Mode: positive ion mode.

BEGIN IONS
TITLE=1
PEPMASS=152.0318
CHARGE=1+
57.0338 39 C3H5O+ (loss of C2H2NNaO2)
68.9948 9 CH2NaO2+ (loss of C4H5NO)
82.0288 3 C4H4NO+ (loss of CH3NaO2)
90.9478 2
102.0351 4
104.9635 3
105.9636 4
110.0603 3
112.0557 3
124.0370 55 C4H7NNaO2+ (loss of CO)
124.1123 18
132.0258 22
132.0621 20
134.0967 3
150.0363 3
150.0724 3
152.0321 100 C5H7NNaO3+ precursor
END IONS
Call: The ion is C5H7NNaO3+. Another ion of the same compound would help confirm this. Retention time: 4.1 min.

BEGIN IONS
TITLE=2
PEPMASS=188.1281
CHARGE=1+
58.0654 25 C3H8N+ (loss of C6H10O3)
69.0336 10 C4H5O+ (loss of C5H13NO2)
84.0810 52 C5H10N+ (loss of C4H8O3)
102.0915 96 C5H12NO+ (loss of C4H6O2)
143.0706 17 C7H11O3+ (loss of C2H7N)
144.9977 4
145.9972 7
170.1177 11 C9H16NO2+ (loss of H2O)
173.0839 9
173.9930 11
188.1284 100 C9H18NO3+ precursor
END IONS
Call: Likely formula C9H17NO3 ([M+H]+, ion C9H18NO3+). Retention time: 4.6 min.

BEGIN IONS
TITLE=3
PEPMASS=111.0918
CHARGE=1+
55.0181 1
55.0545 4 C4H7+ (loss of C2H4N2)
65.0388 1 C5H5+ (loss of CH6N2)
67.0544 1 C5H7+ (loss of CH4N2)
68.9973 1
69.0336 1
69.0449 1 C3H5N2+ (loss of C3H6)
69.0701 1 C5H9+ (loss of CH2N2)
70.0653 5 C4H8N+ (loss of C2H3N)
78.9945 1
83.0493 3
83.0606 3 C4H7N2+ (loss of C2H4)
91.0545 1
93.0702 2
95.0494 1
96.0684 3
97.0077 2
111.0919 100 C6H11N2+ precursor
END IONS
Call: The ion is C6H11N2+. Retention time: 3.6 min.

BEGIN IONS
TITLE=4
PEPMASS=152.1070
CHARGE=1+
104.9635 5
105.9636 4
107.0857 4 C8H11+ (loss of CH3NO)
110.0603 5 C6H8NO+ (loss of C3H6)
110.0966 4 C7H12N+ (loss of C2H2O)
124.0761 3 C7H10NO+ (loss of C2H4)
124.1123 85 C8H14N+ (loss of CO)
152.1072 100 C9H14NO+ precursor
END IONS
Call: The ion is C9H14NO+. Retention time: 3.9 min.

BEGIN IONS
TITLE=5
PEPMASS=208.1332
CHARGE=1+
91.0544 15 C7H7+ (loss of C5H11NO2)
150.0916 100 C9H12NO+ (loss of C3H6O)
208.1335 66 C12H18NO2+ precursor
END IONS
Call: The ion is C12H18NO2+. Retention time: 4.9 min.

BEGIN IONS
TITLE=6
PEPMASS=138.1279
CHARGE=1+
81.0700 1 C6H9+ (loss of C3H7N)
82.0652 1 C5H8N+ (loss of C4H8)
93.0701 5 C7H9+ (loss of C2H7N)
96.0810 3 C6H10N+ (loss of C3H6)
111.0555 4
120.0809 2
121.1014 29 C9H13+ (loss of NH3)
138.1279 100 C9H16N+ precursor
END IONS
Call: The ion is C9H16N+. Retention time: 4.9 min.

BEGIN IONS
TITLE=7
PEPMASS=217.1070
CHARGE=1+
83.0493 6 C5H7O+ (loss of C5H10O4)
83.0857 5 C6H11+ (loss of C4H6O5)
85.0650 5 C5H9O+ (loss of C5H8O4)
87.0443 4 C4H7O2+ (loss of C6H10O3)
111.0443 22 C6H7O2+ (loss of C4H10O3)
127.0756 5 C7H11O2+ (loss of C3H6O3)
129.0549 8 C6H9O3+ (loss of C4H8O2)
155.0706 100 C8H11O3+ (loss of C2H6O2)
173.0812 25 C8H13O4+ (loss of C2H4O)
199.0967 5 C10H15O4+ (loss of H2O)
217.1068 64 C10H17O5+ precursor
END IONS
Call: The ion is C10H17O5+. Retention time: 3.6 min.

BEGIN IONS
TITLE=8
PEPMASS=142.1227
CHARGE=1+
55.0545 2 C4H7+ (loss of C4H9NO)
58.0653 4 C3H8N+ (loss of C5H8O)
60.0447 5 C2H6NO+ (loss of C6H10)
64.0239 2
69.0336 3 C4H5O+ (loss of C4H11N)
72.0806 2 C4H10N+ (loss of C4H6O)
83.0856 5 C6H11+ (loss of C2H5NO)
86.0603 3 C4H8NO+ (loss of C4H8)
88.9360 2
89.8597 2
96.0441 2
96.0809 4 C6H10N+ (loss of C2H6O)
97.1012 3 C7H13+ (loss of CH3NO)
98.0602 3 C5H8NO+ (loss of C3H8)
100.0757 3 C5H10NO+ (loss of C3H6)
116.9661 3
124.0758 4
130.9822 3
142.1228 100 C8H16NO+ precursor
END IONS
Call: The ion is C8H16NO+. Retention time: 4.6 min.
Possible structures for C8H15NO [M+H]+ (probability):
  16% N-Cyclohexylacetamide, CC(=O)NC1CCCCC1
  84% not listed

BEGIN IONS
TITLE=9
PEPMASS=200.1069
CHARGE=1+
80.0496 27 C5H6N+ (loss of C8H8O)
121.0650 100 C8H9O+ (loss of C5H5N)
200.1073 24 C13H14NO+ precursor
END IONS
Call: The ion is C13H14NO+. Retention time: 4.3 min.
Possible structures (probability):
  49% 4-(2-pyridin-1-ium-1-ylethyl)phenolate, [O-]c1ccc(CC[n+]2ccccc2)cc1 as [M]+
  7% 2-(2-pyridin-1-ium-1-ylethyl)phenol, Oc1ccccc1CC[n+]1ccccc1 as [M]+
  44% not listed

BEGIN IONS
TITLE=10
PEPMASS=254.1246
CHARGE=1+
195.1132 4
198.0877 100 C8H12N3O3+ (loss of C2H4N2)
212.1032 6 C9H14N3O3+ (loss of CH2N2)
223.0828 10 C9H11N4O3+ (loss of CH5N)
237.0984 36 C10H13N4O3+ (loss of NH3)
254.1250 63 C10H16N5O3+ precursor
END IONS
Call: Likely formula C10H15N5O3 ([M+H]+, ion C10H16N5O3+). Retention time: 4.0 min.

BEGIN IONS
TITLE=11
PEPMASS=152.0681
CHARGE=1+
57.0338 14 C3H5O+ (loss of C3H6NNaO)
68.9948 2 CH2NaO2+ (loss of C5H9N)
82.0288 1 C4H4NO+ (loss of C2H7NaO)
90.9478 1
102.0351 1
104.0309 1
104.9635 2
105.9636 2
107.0855 1
110.0602 3 C6H8NO+ (loss of H3NaO)
110.0966 1
112.0558 1
122.9739 1
124.0371 18 C4H7NNaO2+ (loss of C2H4)
124.1123 15
132.0257 6
132.0621 6
134.0602 2
134.0966 3
150.0363 1
152.0687 100 C6H11NNaO2+ precursor
END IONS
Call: The ion is C6H11NNaO2+. Another ion of the same compound would help confirm this. Retention time: 4.1 min.

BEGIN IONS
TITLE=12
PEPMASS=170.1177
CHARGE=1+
72.0809 3 C4H10N+ (loss of C5H6O2)
84.0810 23 C5H10N+ (loss of C4H6O2)
92.0496 5 C6H6N+ (loss of C3H10O2)
93.0574 4
94.0653 2 C6H8N+ (loss of C3H8O2)
110.0964 3 C7H12N+ (loss of C2H4O2)
112.0759 51 C6H10NO+ (loss of C3H6O)
125.0155 3
152.0712 4
152.1072 32 C9H14NO+ (loss of H2O)
153.0914 2 C9H13O2+ (loss of NH3)
170.1178 100 C9H16NO2+ precursor
END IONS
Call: Likely formula C9H15NO2 ([M+H]+, ion C9H16NO2+). Retention time: 3.9 min.

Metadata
Instrument: Q Exactive HF
This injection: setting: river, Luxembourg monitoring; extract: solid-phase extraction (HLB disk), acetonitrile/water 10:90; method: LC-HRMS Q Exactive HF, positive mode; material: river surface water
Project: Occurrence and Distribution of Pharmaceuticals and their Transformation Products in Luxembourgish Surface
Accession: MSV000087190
